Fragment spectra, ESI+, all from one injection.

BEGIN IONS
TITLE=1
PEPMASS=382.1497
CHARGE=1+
206.0812 999 C11H12NO3+ (C7H12O5 lost)
382.1492 925 C18H24NO8+ precursor
188.0705 783 C11H10NO2+ (C7H14O6 lost)
350.1232 226 C17H20NO7+ (CH4O lost)
97.0288 197 C5H5O2+
127.0389 86 C6H7O3+
122.0237 84 C6H4NO2+
261.9881 81
146.0601 76 C9H8NO+
71.0497 60 C4H7O+
END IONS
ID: Best formula C18H23NO8 as [M+H]+; not identified further. Retention 0.3 min.

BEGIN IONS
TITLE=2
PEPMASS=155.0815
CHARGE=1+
155.0815 999 C7H11N2O2+ precursor
70.0657 257 C4H8N+ (C3H3NO2 lost)
127.0864 191 C6H11N2O+ (CO lost)
138.0186 188
83.0498 98 C5H7O+ (C2H4N2O lost)
109.0289 87 C6H5O2+ (CH6N2 lost)
116.9665 78
130.9818 78
109.0654 71
82.0656 66 C5H8N+ (C2H3NO2 lost)
END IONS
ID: Ion formula C7H11N2O2+; adduct and structure open. Likely class: Carboxylic acids and derivatives. (p = 0.99). Retention 0.4 min.
Candidates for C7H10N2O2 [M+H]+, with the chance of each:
  Cyclo-prolylglycine, O=C1NCC(=O)N2CCCC12 (21%)
  3-propylidenepiperazine-2,5-dione, CCC=C1NC(=O)CNC1=O (7%)
  3-prop-2-enylpiperazine-2,5-dione, C=CCC1NC(=O)CNC1=O (5%)
  none of these (67%)

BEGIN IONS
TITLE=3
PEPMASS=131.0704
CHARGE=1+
69.0705 999 C5H9+ (CH2O3 lost)
71.0498 471 C4H7O+ (C2H4O2 lost)
113.0605 180 C6H9O2+ (H2O lost)
85.0482 151
89.0601 129 C4H9O2+ (C2H2O lost)
85.0766 113
103.0392 99 C4H7O3+ (C2H4 lost)
103.0547 97
67.0550 74 C5H7+ (CH2O2 + H2O lost)
131.0705 68 C6H11O3+ precursor
END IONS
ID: Best structure, with high confidence: Mevalolactone, CC1(O)CCOC(=O)C1 (C6H10O3, [M+H]+). Likely class: Lactones. (p = 0.90). Retention 0.4 min.
Candidates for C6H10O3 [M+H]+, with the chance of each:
  Mevalolactone, CC1(O)CCOC(=O)C1 (90%)
  none of these (10%)

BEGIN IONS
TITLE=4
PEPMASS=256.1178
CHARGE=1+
164.1070 999 C10H14NO+ (C2H4O4 lost)
210.1119 340 C11H16NO3+ (CH2O2 lost)
122.0601 317 C7H8NO+ (C5H10O4 lost)
192.1019 273 C11H14NO2+ (CH2O2 + H2O lost)
182.0959 196
146.0962 186 C10H12N+ (C2H6O5 lost)
120.0809 170 C8H10N+ (C4H8O5 lost)
148.1120 144 C10H14N+ (C2H4O5 lost)
85.0651 143 C5H9O+ (C7H9NO4 lost)
82.0656 127 C5H8N+ (C7H10O5 lost)
END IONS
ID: Likely formula C12H17NO5 ([M+H]+, ion C12H18NO5+). (p = 0.96). Retention 1.6 min.
Candidates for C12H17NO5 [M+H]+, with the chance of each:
  O=Cc1ccc(CO)n1CCCCC(O)C(=O)O (in silico) (15%)
  none of these (85%)

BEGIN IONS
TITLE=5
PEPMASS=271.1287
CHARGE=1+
72.0813 999 C4H10N+ (C8H9NO5 lost)
126.0550 902 C6H8NO2+ (C6H11NO3 lost)
225.1232 766 C11H17N2O3+ (CH2O2 lost)
154.0498 593 C7H8NO3+ (C5H11NO2 lost)
144.0656 591 C6H10NO3+ (C6H9NO2 lost)
98.0604 132 C5H8NO+ (C7H11NO4 lost)
55.0549 116 C4H7+
207.1122 90 C11H15N2O2+ (CH2O2 + H2O lost)
130.8402 55
END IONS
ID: Likely formula C12H18N2O5 ([M+H]+, ion C12H19N2O5+). Likely class: Carboxylic acids and derivatives. (p = 0.97). Retention 1.6 min.

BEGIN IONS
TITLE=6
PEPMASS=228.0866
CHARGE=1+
186.0761 999 C8H12NO4+ (C2H2O lost)
114.0552 637 C5H8NO2+ (C5H6O3 lost)
168.0654 416 C8H10NO3+ (C2H4O2 lost)
86.0969 404
140.0706 363 C7H10NO2+ (C3H4O3 lost)
124.0757 292 C7H10NO+ (C3H4O4 lost)
182.1172 175
69.0706 172 C5H9+ (C5H5NO5 lost)
96.0811 169 C6H10N+ (C4H4O5 lost)
154.0860 103 C8H12NO2+ (C2H2O3 lost)
END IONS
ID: Likely formula C10H13NO5 ([M+H]+, ion C10H14NO5+). Likely class: Carboxylic acids and derivatives. (p = 0.73). Retention 1.6 min.

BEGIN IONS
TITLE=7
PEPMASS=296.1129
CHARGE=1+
136.0757 999 C8H10NO+ (C6H8O5 lost)
165.0546 425 C9H9O3+ (C5H9NO3 lost)
232.0965 423 C13H14NO3+ (CH2O2 + H2O lost)
115.0390 205 C5H7O3+ (C9H11NO3 lost)
123.0439 190 C7H7O2+ (C7H11NO4 lost)
119.0492 188 C8H7O+ (C6H11NO5 lost)
182.0809 129 C9H12NO3+ (C5H6O3 lost)
214.0852 122
87.0443 115 C4H7O2+
222.1917 107
END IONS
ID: Likely formula C14H17NO6 ([M+H]+, ion C14H18NO6+). Likely class: Carboxylic acids and derivatives. (p = 0.98). Retention 1.7 min.
Candidates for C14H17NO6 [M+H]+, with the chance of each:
  CC(CC(=O)O)C(=O)NC(Cc1ccc(O)cc1)C(=O)O (18%)
  O=C(O)CCCC(=O)NC(Cc1ccc(O)cc1)C(=O)O (in silico) (12%)
  none of these (70%)

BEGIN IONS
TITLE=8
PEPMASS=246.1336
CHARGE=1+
86.0969 999 C5H12N+ (C6H8O5 lost)
144.0655 398 C6H10NO3+ (C5H10O2 lost)
114.0553 300
115.0393 252 C5H7O3+ (C6H13NO2 lost)
132.1020 222 C6H14NO2+ (C5H6O3 lost)
98.0604 192 C5H8NO+ (C6H12O4 lost)
182.1176 169
87.0445 160 C4H7O2+ (C7H13NO3 lost)
162.0762 124 C6H12NO4+ (C5H8O lost)
57.0706 107 C4H9+ (C7H11NO5 lost)
END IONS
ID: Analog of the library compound (CCC=CC(=O)NC(CC(C)C)C(=O)O); mass difference +31.9898, +O2. 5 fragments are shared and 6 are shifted. Formula C11H19NO5, [M+H]+. The scaffold is a hypothesis. Retention 1.8 min.

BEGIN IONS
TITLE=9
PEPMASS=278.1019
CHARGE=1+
232.0964 999 C13H14NO3+ (CH2O2 lost)
214.0856 274 C13H12NO2+ (CH2O2 + H2O lost)
119.0495 234 C8H7O+ (C6H9NO4 lost)
260.0919 186 C14H14NO4+ (H2O lost)
114.0553 173 C5H8NO2+ (C9H8O3 lost)
136.0755 165 C8H10NO+ (C6H6O4 lost)
278.1010 151 C14H16NO5+ precursor
107.0493 100 C7H7O+ (C7H9NO4 lost)
186.0909 92 C12H12NO+ (C2H4O4 lost)
214.1072 92
END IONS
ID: Ion formula C14H16NO5+; adduct and structure open. Likely class: Carboxylic acids and derivatives. (p = 1.00). Retention 2.1 min.
Candidates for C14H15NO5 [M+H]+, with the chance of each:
  CC1CC(=O)N(C(Cc2ccc(O)cc2)C(=O)O)C1=O (32%)
  O=C(O)C(Cc1ccc(O)cc1)N1C(=O)CCCC1=O (6%)
  none of these (62%)

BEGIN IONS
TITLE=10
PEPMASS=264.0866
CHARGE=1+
120.0810 999 C8H10N+ (C5H4O5 lost)
202.0863 295 C12H12NO2+ (CH2O3 lost)
219.8547 260
101.0236 155 C4H5O3+ (C9H9NO2 lost)
166.0859 123 C9H12NO2+ (C4H2O3 lost)
220.0966 87 C12H14NO3+ (CO2 lost)
248.0920 80
131.0490 69 C9H7O+ (C4H7NO4 lost)
73.0288 50 C3H5O2+ (C10H9NO3 lost)
174.0905 46
END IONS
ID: Likely formula C13H13NO5 ([M+H]+, ion C13H14NO5+). (p = 0.73). Retention 2.2 min.
Candidates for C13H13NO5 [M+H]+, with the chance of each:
  O=C(O)C=CC(=O)NC(Cc1ccccc1)C(=O)O (14%)
  none of these (86%)

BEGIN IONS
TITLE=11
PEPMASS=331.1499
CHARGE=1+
72.0814 999 C4H10N+
86.0969 275 C5H12N+
186.1126 260 C9H16NO3+ (C5H7NO4 lost)
148.0606 172 C5H10NO4+ (C9H13NO3 lost)
168.1020 162 C9H14NO2+ (C5H9NO5 lost)
130.0500 159 C5H8NO3+
156.1021 157 C8H14NO2+ (C6H9NO5 lost)
102.0554 155 C4H8NO2+
84.0449 136 C4H6NO+
90.0553 136 C3H8NO2+
END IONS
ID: Likely formula C14H22N2O7 ([M+H]+, ion C14H23N2O7+). Likely class: Carboxylic acids and derivatives. (p = 0.99). Retention 2.2 min.

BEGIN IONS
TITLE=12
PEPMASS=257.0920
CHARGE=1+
257.0918 999 C14H13N2O3+ precursor
229.0972 827 C13H13N2O2+ (CO lost)
211.0866 714 C13H11N2O+ (CH2O2 lost)
220.2509 216
169.0767 154 C11H9N2+ (C3H4O3 lost)
116.0710 143
86.0968 64
193.0775 50
183.0936 49
70.0658 48 C4H8N+ (C10H5NO3 lost)
END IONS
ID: Likely formula C14H12N2O3 ([M+H]+, ion C14H13N2O3+). (p = 0.95). Retention 2.2 min.

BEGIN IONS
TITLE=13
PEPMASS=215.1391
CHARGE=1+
197.1285 999 C10H17N2O2+ (H2O lost)
179.1179 248 C10H15N2O+ (2 H2O lost)
74.0970 153
69.0704 52 C5H9+ (C5H10N2O3 lost)
154.1224 52 C9H16NO+ (CH3NO2 lost)
95.0859 50 C7H11+ (C3H8N2O3 lost)
136.1128 47 C9H14N+ (CH5NO3 lost)
215.1416 45 C10H19N2O3+ precursor
116.0529 39
83.0860 39
END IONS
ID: Level 2: Dethiobiotin | C10H18N2O3 | [M+H]+ | CC1NC(=O)NC1CCCCCC(=O)O Isomers are not excluded. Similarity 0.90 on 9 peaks. Retention 2.2 min.

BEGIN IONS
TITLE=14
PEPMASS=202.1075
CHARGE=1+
86.0969 999 C5H12N+ (C4H4O4 lost)
156.1021 335 C8H14NO2+ (CH2O2 lost)
174.0916 169
69.0704 92 C5H9+ (C4H7NO4 lost)
120.0809 91 C8H10N+ (CH6O4 lost)
184.0770 82
END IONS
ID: Ion formula C9H16NO4+; adduct and structure open. Likely class: Carboxylic acids and derivatives. (p = 0.99). Retention 2.2 min.

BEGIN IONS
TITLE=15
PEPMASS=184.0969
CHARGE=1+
69.0705 999 C5H9+ (C4H5NO3 lost)
86.0970 799 C5H12N+ (C4H2O3 lost)
116.0346 499 C4H6NO3+ (C5H8 lost)
99.0080 459 C4H3O3+ (C5H11N lost)
184.0968 360 C9H14NO3+ precursor
128.0343 149 C5H6NO3+ (C4H8 lost)
166.0865 81 C9H12NO2+ (H2O lost)
141.9789 78
53.0028 60 C3HO+ (C6H13NO2 lost)
85.0289 51 C4H5O2+ (C5H9NO lost)
END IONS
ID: Ion formula C9H14NO3+; adduct and structure open. May be an in-source fragment. (p = 1.00). Retention 2.2 min.

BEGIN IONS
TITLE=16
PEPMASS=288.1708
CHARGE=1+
179.1180 999 C10H15N2O+ (C6H7NO lost)
207.1128 771 C11H15N2O2+ (C5H7N lost)
288.1699 533 C16H22N3O2+ precursor
70.0656 342 C4H8N+
96.0812 264 C6H10N+ (C10H12N2O2 lost)
82.0655 227 C5H8N+
146.0961 193 C10H12N+ (C6H10N2O2 lost)
179.0812 185 C9H11N2O2+ (C7H11N lost)
148.1122 164 C10H14N+ (C6H8N2O2 lost)
243.1484 145
END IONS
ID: Ion formula C16H22N3O2+; adduct and structure open. (p = 0.95). Retention 2.3 min.

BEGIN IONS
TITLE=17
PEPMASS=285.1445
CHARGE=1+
126.0551 999 C6H8NO2+ (C7H13NO3 lost)
86.0969 847 C5H12N+ (C8H9NO5 lost)
154.0499 764 C7H8NO3+ (C6H13NO2 lost)
239.1393 563 C12H19N2O3+ (CH2O2 lost)
144.0655 523 C6H10NO3+ (C7H11NO2 lost)
171.0764 496 C7H11N2O3+ (C6H10O2 lost)
267.1125 453
98.0605 268 C5H8NO+ (C8H13NO4 lost)
69.0705 225 C5H9+
165.0911 213 C10H13O2+ (C3H8N2O3 lost)
END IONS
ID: Best ion formula, uncertain: C13H21N2O5+. (p = 0.55). Retention 2.4 min.
Candidates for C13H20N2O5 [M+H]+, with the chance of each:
  CCC(C)C(NC(=O)CCN1C(=O)CCC1=O)C(=O)O (6%)
  CCC(C)C(NC(=O)C(C)N1C(=O)CCC1=O)C(=O)O (4%)
  none of these (90%)

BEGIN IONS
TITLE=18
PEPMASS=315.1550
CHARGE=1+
183.0764 999 C8H11N2O3+ (C6H12O3 lost)
156.0654 820 C7H10NO3+ (C7H13NO3 lost)
133.0648 484 C9H9O+ (C5H14N2O5 lost)
184.0605 211 C8H10NO4+ (C6H13NO2 lost)
86.0969 117 C5H12N+
166.0497 116 C8H8NO3+ (C6H15NO3 lost)
140.0707 102 C7H10NO2+ (C7H13NO4 lost)
182.1180 78 C10H16NO2+ (C4H7NO4 lost)
114.0553 55 C5H8NO2+
110.0605 49 C6H8NO+
END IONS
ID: Best ion formula, uncertain: C14H23N2O6+. (p = 0.76). Retention 2.4 min.

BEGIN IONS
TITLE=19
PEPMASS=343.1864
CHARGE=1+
116.0707 999 C5H10NO2+
86.0969 576 C5H12N+
70.0655 235 C4H8N+
200.1274 154
228.1233 78 C11H18NO4+ (C5H9NO2 lost)
84.9551 56
END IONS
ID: Likely formula C16H26N2O6 ([M+H]+, ion C16H27N2O6+). (p = 0.99). Retention 2.4 min.
Candidates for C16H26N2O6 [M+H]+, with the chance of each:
  CCC(C)C(NC(=O)CCCC(=O)O)C(=O)N1CCCC1C(=O)O (in silico) (12%)
  none of these (88%)

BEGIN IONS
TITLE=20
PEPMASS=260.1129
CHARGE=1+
86.0969 999 C5H12N+ (C6H6O6 lost)
130.0500 903 C5H8NO3+ (C6H10O3 lost)
168.1019 703 C9H14NO2+ (C2H4O4 lost)
100.0397 697 C4H6NO2+ (C7H12O4 lost)
196.0969 612 C10H14NO3+ (CH2O2 + H2O lost)
69.0704 474 C5H9+ (C6H9NO6 lost)
101.0237 469 C4H5O3+ (C7H13NO3 lost)
128.0343 451 C5H6NO3+ (C6H12O3 lost)
214.1071 424 C10H16NO4+ (CH2O2 lost)
84.0449 403 C4H6NO+ (C7H12O5 lost)
END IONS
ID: Likely formula C11H17NO6 ([M+H]+, ion C11H18NO6+). Likely class: Carboxylic acids and derivatives. (p = 0.97). Retention 2.5 min.
Candidates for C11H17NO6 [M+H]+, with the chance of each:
  CC(C)CC(NC(=O)C(=O)CCC(=O)O)C(=O)O (in silico) (7%)
  CCC(C)C(NC(=O)C(=O)CCC(=O)O)C(=O)O (in silico) (4%)
  none of these (89%)

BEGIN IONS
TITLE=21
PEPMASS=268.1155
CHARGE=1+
268.1157 999 C11H19NNaO5+ precursor
155.0314 539 C5H8NaO4+ (C6H11NO lost)
154.0837 259 C6H13NNaO2+ (C5H6O3 lost)
221.8659 63
250.1069 57
222.1129 53
180.0676 32
86.0972 30 C5H12N+ (C6H7NaO5 lost)
98.0602 28 C5H8NO+ (C6H11NaO4 lost)
210.9910 28
END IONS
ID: Likely formula C11H19NO5 ([M+Na]+, ion C11H19NNaO5+). (p = 0.97). Retention 2.5 min.

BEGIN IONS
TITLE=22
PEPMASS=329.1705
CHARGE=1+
152.0705 999 C8H10NO2+ (C7H15NO4 lost)
198.0761 599 C9H12NO4+ (C6H13NO2 lost)
197.0920 425 C9H13N2O3+ (C6H12O3 lost)
180.0655 400 C9H10NO3+ (C6H15NO3 lost)
170.0808 330 C8H12NO3+ (C7H13NO3 lost)
154.0861 307 C8H12NO2+ (C7H13NO4 lost)
86.0969 268 C5H12N+
283.1066 153
311.1013 107
124.0755 103 C7H10NO+
END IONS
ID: Likely formula C15H24N2O6 ([M+H]+, ion C15H25N2O6+). Likely class: Carboxylic acids and derivatives. (p = 0.89). Retention 2.5 min.

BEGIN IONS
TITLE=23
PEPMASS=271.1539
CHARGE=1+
109.1015 999 C8H13+ (C6H10O5 lost)
137.0961 853 C9H13O+ (C5H10O4 lost)
109.0651 843 C7H9O+ (C7H14O4 lost)
123.0805 462 C8H11O+ (C6H12O4 lost)
127.0751 283 C7H11O2+ (C7H12O3 lost)
155.1062 253 C9H15O2+ (C5H8O3 lost)
95.0858 213 C7H11+ (C7H12O5 lost)
169.0856 208 C9H13O3+ (C5H10O2 lost)
253.1427 186
165.0910 169 C10H13O2+ (C4H10O3 lost)
END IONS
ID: Ion formula C14H23O5+; adduct and structure open. (p = 0.99). Retention 2.6 min.

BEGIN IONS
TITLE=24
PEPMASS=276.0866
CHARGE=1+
202.0864 999 C12H12NO2+ (C2H2O3 lost)
120.0808 495 C8H10N+ (C6H4O5 lost)
184.0758 337 C12H10NO+ (C2H4O4 lost)
146.0598 249 C9H8NO+ (C5H6O4 lost)
103.0544 235 C8H7+ (C6H7NO5 lost)
156.0808 203 C11H10N+ (C3H4O5 lost)
230.0810 202 C13H12NO3+ (CH2O2 lost)
162.0912 198 C10H12NO+ (C4H2O4 lost)
174.0920 163 C11H12NO+ (C3H2O4 lost)
131.0491 155 C9H7O+ (C5H7NO4 lost)
END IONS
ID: C14H14NO5+ fits the precursor and fragments; [M+H]+ of C14H13NO5. Structure not assigned. Retention 2.7 min.

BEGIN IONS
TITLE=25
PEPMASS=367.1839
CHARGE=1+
367.1837 999 C16H28N2NaO6+ precursor
253.1523 591 C11H22N2NaO3+ (C5H6O3 lost)
254.1000 560 C10H17NNaO5+ (C6H11NO lost)
268.1155 505 C11H19NNaO5+ (C5H9NO lost)
140.0684 185 C5H11NNaO2+
154.0841 153 C6H13NNaO2+
155.0318 114 C5H8NaO4+
74.0968 56 C4H12N+
236.0890 28 C10H15NNaO4+ (C6H13NO2 lost)
208.0954 28 C9H15NNaO3+ (C7H13NO3 lost)
END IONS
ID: Likely formula C16H28N2O6 ([M+Na]+, ion C16H28N2NaO6+). Likely class: Carboxylic acids and derivatives. (p = 0.99). Retention 2.7 min.
Candidates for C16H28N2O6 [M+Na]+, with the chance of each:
  CC(C)CC(NC(=O)CCCC(=O)O)C(=O)NC(C(=O)O)C(C)C (in silico) (7%)
  CC(C)CC(NC(=O)C(NC(=O)CCCC(=O)O)C(C)C)C(=O)O (in silico) (3%)
  none of these (90%)

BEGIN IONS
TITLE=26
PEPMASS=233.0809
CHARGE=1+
191.0702 999 C11H11O3+ (C2H2O lost)
233.0806 902 C13H13O4+ precursor
219.9199 116
190.0630 49
187.0938 31
151.0397 23
END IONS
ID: Likely formula C13H12O4 ([M+H]+, ion C13H13O4+). (p = 0.77). Retention 2.8 min.
Candidates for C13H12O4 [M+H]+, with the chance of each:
  Cassiachromone, CC(=O)Cc1cc(O)cc2oc(C)cc(=O)c12 (5%)
  Aloesone, CC(=O)Cc1cc(=O)c2c(C)cc(O)cc2o1 (5%)
  none of these (90%)

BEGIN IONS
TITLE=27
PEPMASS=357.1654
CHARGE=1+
116.0709 999 C5H10NO2+
86.0970 518 C5H12N+
182.1175 493 C10H16NO2+ (C6H9NO5 lost)
219.0628 430
114.0554 394 C5H8NO2+
70.0657 357 C4H8N+
222.1118 186
168.0653 132 C8H10NO3+ (C8H15NO4 lost)
198.0766 122 C9H12NO4+ (C7H13NO3 lost)
196.0973 121 C10H14NO3+ (C6H11NO4 lost)
END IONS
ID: Likely formula C16H24N2O7 ([M+H]+, ion C16H25N2O7+). Likely class: Carboxylic acids and derivatives. (p = 0.92). Retention 2.8 min.

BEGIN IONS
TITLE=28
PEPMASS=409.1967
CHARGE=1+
86.0969 999 C5H12N+
200.1281 231 C10H18NO3+
136.0759 171 C8H10NO+
264.1236 143 C14H18NO4+ (C6H11NO3 lost)
165.0550 129 C9H9O3+
115.0393 110 C5H7O3+
182.0814 109 C9H12NO3+
69.0704 75 C5H9+
102.0714 44
104.9487 41
END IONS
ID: Likely formula C20H28N2O7 ([M+H]+, ion C20H29N2O7+). Likely class: Carboxylic acids and derivatives. (p = 0.94). Retention 2.8 min.

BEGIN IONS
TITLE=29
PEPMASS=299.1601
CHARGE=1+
116.0708 999 C5H10NO2+ (C9H13NO3 lost)
70.0658 378 C4H8N+
156.1020 218 C8H14NO2+ (C6H9NO3 lost)
86.0969 201 C5H12N+
140.0706 110 C7H10NO2+ (C7H13NO3 lost)
69.0704 47 C5H9+
219.8303 31
168.0659 28
88.0395 22
283.0308 20
END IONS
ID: Likely formula C14H22N2O5 ([M+H]+, ion C14H23N2O5+). (p = 0.95). Retention 2.8 min.
Candidates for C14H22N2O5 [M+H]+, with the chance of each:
  CCC(C)C(NC(=O)C1CO1)C(=O)N1CCCC1C(=O)O (12%)
  CCC(C)C(NC(=O)C(C)=O)C(=O)N1CCCC1C(=O)O (in silico) (8%)
  none of these (80%)

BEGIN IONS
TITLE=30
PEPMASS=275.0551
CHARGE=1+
275.0547 999 C14H11O6+ precursor
97.0288 590 C5H5O2+ (C9H6O4 lost)
79.0185 223 C5H3O+ (C9H8O5 lost)
179.0336 211 C9H7O4+ (C5H4O2 lost)
229.0499 174 C13H9O4+ (CH2O2 lost)
205.0501 163 C11H9O4+ (C3H2O2 lost)
222.9797 123
201.0547 72 C12H9O3+ (C2H2O3 lost)
161.0596 62 C10H9O2+ (C4H2O4 lost)
128.0616 52
END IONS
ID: Ion formula C14H11O6+; adduct and structure open. (p = 1.00). Retention 2.9 min.

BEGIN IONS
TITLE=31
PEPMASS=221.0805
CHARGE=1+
221.0808 999 C12H13O4+ precursor
191.0701 328 C11H11O3+ (CH2O lost)
91.0579 215
73.0473 87
203.0707 34 C12H11O3+ (H2O lost)
119.0852 18 C9H11+ (C3H2O4 lost)
161.1324 14
105.0698 13 C8H9+ (C4H4O4 lost)
175.1486 10
93.0370 9
END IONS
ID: Likely formula C12H12O4 ([M+H]+, ion C12H13O4+). (p = 0.91). Retention 2.9 min.

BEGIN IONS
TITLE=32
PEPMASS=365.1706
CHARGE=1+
136.0757 999 C8H10NO+
165.0547 554 C9H9O3+
182.0807 372 C9H12NO3+ (C9H13NO3 lost)
86.0970 234 C5H12N+
156.1020 189 C8H14NO2+
123.0443 122 C7H7O2+
119.0494 97 C8H7O+
303.3201 71
147.0443 61 C9H7O2+
308.7423 53
END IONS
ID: Likely formula C18H24N2O6 ([M+H]+, ion C18H25N2O6+). Likely class: Carboxylic acids and derivatives. (p = 0.98). Retention 3.0 min.

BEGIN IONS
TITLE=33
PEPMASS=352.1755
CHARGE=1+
136.0757 999 C8H10NO+
288.1592 246 C17H22NO3+ (CH2O2 + H2O lost)
165.0551 141 C9H9O3+ (C9H17NO3 lost)
182.0809 115 C9H12NO3+ (C9H14O3 lost)
125.0959 66 C8H13O+
306.1710 58 C17H24NO4+ (CH2O2 lost)
97.1021 50 C7H13+
303.3164 38
329.1837 34
144.0806 33
END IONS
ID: Likely formula C18H25NO6 ([M+H]+, ion C18H26NO6+). Likely class: Carboxylic acids and derivatives. (p = 1.00). Retention 3.0 min.
Candidates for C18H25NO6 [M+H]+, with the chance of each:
  O=C(O)CCCCCCCC(=O)NC(Cc1ccc(O)cc1)C(=O)O (in silico) (22%)
  none of these (78%)

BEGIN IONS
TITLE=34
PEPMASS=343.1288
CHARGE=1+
311.1027 999 C17H15N2O4+ (CH4O lost)
283.1082 296 C16H15N2O3+ (C2H4O2 lost)
293.0921 282 C17H13N2O3+ (CH6O2 lost)
265.0973 189 C16H13N2O2+ (C2H6O3 lost)
251.0820 86 C15H11N2O2+ (C3H8O3 lost)
311.1422 64
215.0811 46 C12H11N2O2+ (C6H8O3 lost)
86.0968 45 C5H12N+
130.8672 32
END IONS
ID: Likely formula C18H18N2O5 ([M+H]+, ion C18H19N2O5+). (p = 0.89). Retention 3.0 min.

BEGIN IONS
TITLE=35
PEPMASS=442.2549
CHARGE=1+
86.0969 999 C5H12N+
72.0814 596 C4H10N+
116.0709 443 C5H10NO2+
214.1071 321 C10H16NO4+
219.9999 304
186.1126 290 C9H16NO3+
229.1542 167 C11H21N2O3+
70.0656 95 C4H8N+
168.1019 87 C9H14NO2+
115.0392 65 C5H7O3+
END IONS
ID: Likely formula C21H35N3O7 ([M+H]+, ion C21H36N3O7+). (p = 0.97). Retention 3.1 min.

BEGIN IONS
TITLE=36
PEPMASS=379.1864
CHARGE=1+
72.0814 999 C4H10N+
186.1127 355 C9H16NO3+ (C10H11NO3 lost)
120.0807 329 C8H10N+
166.0861 197 C9H12NO2+
115.0391 148 C5H7O3+
168.1020 97 C9H14NO2+
171.0560 72 C10H7N2O+
216.1012 69
214.1059 66
55.0548 54 C4H7+
END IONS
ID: Likely formula C19H26N2O6 ([M+H]+, ion C19H27N2O6+). Likely class: Carboxylic acids and derivatives. (p = 0.96). Retention 3.1 min.
Candidates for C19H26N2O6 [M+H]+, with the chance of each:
  CC(C)C(NC(=O)C(Cc1ccccc1)NC(=O)CCCC(=O)O)C(=O)O (in silico) (12%)
  none of these (88%)

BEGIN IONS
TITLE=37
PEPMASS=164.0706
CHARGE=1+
120.0810 999 C8H10N+ (CO2 lost)
164.0706 354 C9H10NO2+ precursor
146.0602 105 C9H8NO+ (H2O lost)
93.0702 91 C7H9+ (C2HNO2 lost)
118.0655 87 C8H8N+ (CH2O2 lost)
103.0545 65 C8H7+ (CH3NO2 lost)
79.0548 55 C6H7+ (C3H3NO2 lost)
91.0548 45 C7H7+ (C2H3NO2 lost)
80.0501 45
140.9818 42
END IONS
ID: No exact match. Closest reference: N-acetylphenylalanine, CC(=O)NC(Cc1ccccc1)C(=O)O ([M+H]+ 208.0968), shifted by -44.0262 (-C2H4O). (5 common, 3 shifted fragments) Formula C9H9NO2, [M+H]+. The formula is firmer than the structure. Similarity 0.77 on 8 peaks. Retention 3.1 min.

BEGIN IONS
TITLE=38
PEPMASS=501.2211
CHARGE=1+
262.1046 999 C12H17NNaO4+
244.0950 590 C12H15NNaO3+
471.0002 58
168.0502 54 C4H10NO6+
93.1210 53
311.7820 52
252.1081 49 C9H18NO7+
END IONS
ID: Ion formula C24H34N2NaO8+; adduct and structure open. (p = 0.97). Retention 3.1 min.

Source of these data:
Listed for the study as a whole: Botrytis cinerea, Bacillus subtilis
Acquired on: Q Exactive HF
Study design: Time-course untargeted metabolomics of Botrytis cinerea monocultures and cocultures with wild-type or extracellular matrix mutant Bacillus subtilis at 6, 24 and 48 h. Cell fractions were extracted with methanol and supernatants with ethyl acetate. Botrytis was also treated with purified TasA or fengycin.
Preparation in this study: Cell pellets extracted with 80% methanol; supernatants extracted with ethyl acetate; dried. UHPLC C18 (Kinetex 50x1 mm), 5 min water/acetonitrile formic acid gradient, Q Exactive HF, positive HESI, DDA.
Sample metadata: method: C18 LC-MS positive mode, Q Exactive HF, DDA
Study: Botrytis-Bacillus - Interaction
MassIVE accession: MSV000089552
